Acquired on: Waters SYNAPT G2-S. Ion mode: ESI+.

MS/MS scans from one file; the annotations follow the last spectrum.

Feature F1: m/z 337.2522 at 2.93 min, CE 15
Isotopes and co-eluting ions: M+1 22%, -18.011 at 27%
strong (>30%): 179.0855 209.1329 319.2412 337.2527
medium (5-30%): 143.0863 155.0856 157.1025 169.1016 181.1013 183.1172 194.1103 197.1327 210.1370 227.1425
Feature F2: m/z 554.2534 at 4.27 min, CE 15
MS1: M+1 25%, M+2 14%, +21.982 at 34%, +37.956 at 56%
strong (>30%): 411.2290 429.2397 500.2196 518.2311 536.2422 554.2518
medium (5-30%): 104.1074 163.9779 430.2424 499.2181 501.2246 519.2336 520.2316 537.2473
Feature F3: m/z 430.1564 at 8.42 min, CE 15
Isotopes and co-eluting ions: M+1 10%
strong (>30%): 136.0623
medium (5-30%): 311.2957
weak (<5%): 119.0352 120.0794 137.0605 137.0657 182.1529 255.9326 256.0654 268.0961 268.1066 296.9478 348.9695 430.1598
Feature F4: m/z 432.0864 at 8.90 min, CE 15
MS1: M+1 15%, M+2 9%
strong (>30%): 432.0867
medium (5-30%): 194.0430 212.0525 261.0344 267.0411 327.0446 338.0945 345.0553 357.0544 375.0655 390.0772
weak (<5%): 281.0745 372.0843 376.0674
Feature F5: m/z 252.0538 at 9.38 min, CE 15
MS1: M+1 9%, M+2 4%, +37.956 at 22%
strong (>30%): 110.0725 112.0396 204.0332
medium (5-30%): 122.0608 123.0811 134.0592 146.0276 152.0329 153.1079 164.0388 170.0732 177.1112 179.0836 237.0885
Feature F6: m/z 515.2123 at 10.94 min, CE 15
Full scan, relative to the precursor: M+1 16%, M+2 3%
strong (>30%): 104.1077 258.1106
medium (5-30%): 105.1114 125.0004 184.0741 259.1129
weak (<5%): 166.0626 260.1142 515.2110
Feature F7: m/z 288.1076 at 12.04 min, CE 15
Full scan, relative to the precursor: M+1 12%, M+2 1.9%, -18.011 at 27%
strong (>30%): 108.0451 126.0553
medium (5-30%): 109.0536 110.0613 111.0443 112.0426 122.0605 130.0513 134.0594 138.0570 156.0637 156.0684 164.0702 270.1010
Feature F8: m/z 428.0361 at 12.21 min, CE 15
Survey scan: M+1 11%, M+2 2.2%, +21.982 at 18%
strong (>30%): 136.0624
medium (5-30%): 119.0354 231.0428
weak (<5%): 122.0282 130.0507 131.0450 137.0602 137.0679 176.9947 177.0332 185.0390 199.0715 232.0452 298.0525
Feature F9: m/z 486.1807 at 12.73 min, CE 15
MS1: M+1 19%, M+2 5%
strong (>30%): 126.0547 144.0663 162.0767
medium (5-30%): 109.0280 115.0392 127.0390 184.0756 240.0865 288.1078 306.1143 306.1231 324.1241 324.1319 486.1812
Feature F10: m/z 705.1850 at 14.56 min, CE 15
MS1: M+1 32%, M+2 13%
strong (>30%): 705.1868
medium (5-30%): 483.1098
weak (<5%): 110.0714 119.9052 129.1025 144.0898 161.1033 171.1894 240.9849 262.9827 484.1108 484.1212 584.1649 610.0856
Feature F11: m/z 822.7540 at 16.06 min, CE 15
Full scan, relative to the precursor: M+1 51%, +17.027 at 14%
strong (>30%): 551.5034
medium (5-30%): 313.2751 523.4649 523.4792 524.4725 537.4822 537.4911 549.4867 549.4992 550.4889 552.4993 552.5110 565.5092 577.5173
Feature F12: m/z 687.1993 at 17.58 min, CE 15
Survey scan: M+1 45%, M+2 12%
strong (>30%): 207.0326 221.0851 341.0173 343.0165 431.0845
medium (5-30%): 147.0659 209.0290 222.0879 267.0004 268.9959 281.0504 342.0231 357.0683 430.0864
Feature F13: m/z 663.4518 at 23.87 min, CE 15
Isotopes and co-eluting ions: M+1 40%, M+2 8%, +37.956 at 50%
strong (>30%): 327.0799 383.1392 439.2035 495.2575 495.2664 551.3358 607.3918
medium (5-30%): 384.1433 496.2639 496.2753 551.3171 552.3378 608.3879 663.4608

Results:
F1 (337.2522): Composition C24H33O+; not identified further. Possibly formed in the source. Estimated probability 0.91.
Peaks:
- 143.0863 C11H11+
- 155.0856 C12H11+
- 157.1025 C12H13+
- 169.1016 C13H13+
- 179.0855 C14H11+
- 181.1013 C14H13+
- 183.1172 C14H15+
- 194.1103 C15H14+•
- 197.1327 C15H17+
- 209.1329 C16H17+
- 337.2527 C24H33O+ precursor
F2 (554.2534): Ion C27H33FN7O5+; neutral C27H32FN7O5, RDBE 15; structure open.
Peaks:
- 104.1074 C5H14NO+
- 518.2311 C27H29FN7O3+ (loss of 2 H2O)
- 520.2316 C26H30N7O5+ (loss of CH3F)
- 536.2422 C27H31FN7O4+ (loss of H2O)
- 554.2518 C27H33FN7O5+ precursor
F3 (430.1564): C16H24N5O9+; most likely C16H23N5O9 as [M+H]+. No structure assigned. Class: Purine nucleosides.
Peaks:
- 136.0623 C5H6N5+
- 430.1598 C16H24N5O9+ precursor
Ranked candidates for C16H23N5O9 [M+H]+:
- 0.22 Nc1ncnc2c1ncn2C1OC(CO)C(OC2OC(CO)C(O)C(O)C2O)C1O
- 0.13 Nc1ncnc2c1ncn2C1OC(COC2OC(CO)C(O)C(O)C2O)C(O)C1O (in silico)
- 0.65 none of these
F4 (432.0864): C14H23N3NaO7S2+; most likely C14H23N3O7S2 as [M+Na]+. No structure assigned.
Peaks:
- 267.0411 C9H12N2NaO4S+
- 281.0745 C10H14N2NaO6+
- 327.0446 C11H16N2NaO4S2+
- 345.0553 C11H18N2NaO5S2+ (loss of C3H5NO2)
- 372.0843 C12H19N3NaO7S+ (loss of C2H4S)
- 375.0655 C12H20N2NaO6S2+ (loss of C2H3NO)
- 390.0772 C12H21N3NaO6S2+ (loss of C2H2O)
- 432.0867 C14H23N3NaO7S2+ precursor
Ranked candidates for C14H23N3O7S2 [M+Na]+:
- 0.20 CCSSCC(NC(=O)CCC(NC(C)=O)C(=O)O)C(=O)NCC(=O)O (in silico)
- 0.80 none of these
F5 (252.0538): Composition C8H14NO6S+; not identified further. This ion alone may not settle the call.
Peaks:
- 112.0396 C5H6NO2+
- 122.0608 C7H8NO+
- 123.0811 C8H11O+
- 146.0276 C5H8NO2S+
- 164.0388 C5H10NO3S+ (loss of C3H4O3)
- 204.0332 C7H10NO4S+ (loss of CH4O2)
F6 (515.2123): Composition C16H41N2O12P2+; not identified further. Class: Glycerophospholipids. Estimated probability 0.95.
Peaks:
- 104.1077 C5H14NO+
- 125.0004 C2H6O4P+
- 166.0626 C5H13NO3P+
- 184.0741 C5H15NO4P+
- 258.1106 C8H21NO6P+
- 515.2110 C16H41N2O12P2+ precursor
F7 (288.1076): Composition C12H18NO7+; not identified further.
Peaks:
- 108.0451 C6H6NO+
- 110.0613 C6H8NO+
- 111.0443 C6H7O2+
- 122.0605 C7H8NO+
- 126.0553 C6H8NO2+
- 130.0513 C5H8NO3+
F8 (428.0361): Composition C10H16N5O10P2+; not identified further. Class: Purine nucleotides.
Peaks:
- 136.0624 C5H6N5+
F9 (486.1807): Composition C18H32NO14+; not identified further. Estimated probability 0.98.
Peaks:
- 109.0280 C6H5O2+
- 115.0392 C5H7O3+
- 126.0547 C6H8NO2+
- 127.0390 C6H7O3+
- 144.0663 C6H10NO3+
- 162.0767 C6H12NO4+
- 184.0756 C12H10NO+
- 288.1078 C12H18NO7+
- 324.1319 C12H22NO9+
- 486.1812 C18H32NO14+ precursor
F10 (705.1850): Formula C28H31F3N4O14 ([M+H]+), rings plus double bonds: 14. No structure assigned.
Peaks:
- 110.0714 C5H8N3+
- 129.1025 C6H13N2O+
- 161.1033 C5H13N4O2+
- 705.1868 C28H32F3N4O14+ precursor
F11 (822.7540): Lipid: TG 48:1 (C51H96O6, [M+NH4]+).
Peaks:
- 313.2751 C19H37O3+
- 524.4725 C32H62NO4+
- 537.4911 C34H65O4+
- 551.5034 C35H67O4+
- 552.4993 C34H66NO4+
F12 (687.1993): Not annotated.
F13 (663.4518): Composition C42H64O4P+; not identified further. Class: Organic phosphoric acids and derivatives. Estimated probability 0.97.
Peaks:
- 327.0799 C18H16O4P+
- 439.2035 C26H32O4P+
- 495.2664 C30H40O4P+
- 496.2753 C30H41O4P+•
- 552.3378 C34H49O4P+•
- 607.3918 C38H56O4P+ (loss of C4H8)
- 663.4608 C42H64O4P+ precursor
Ranked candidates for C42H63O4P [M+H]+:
- 0.21 Tris(2,4-di-tert-butylphenyl)phosphate, CC(C)(C)c1ccc(OP(=O)(Oc2ccc(C(C)(C)C)cc2C(C)(C)C)Oc2ccc(C(C)(C)C)cc2C(C)(C)C)c(C(C)(C)C)c1
- 0.79 none of these
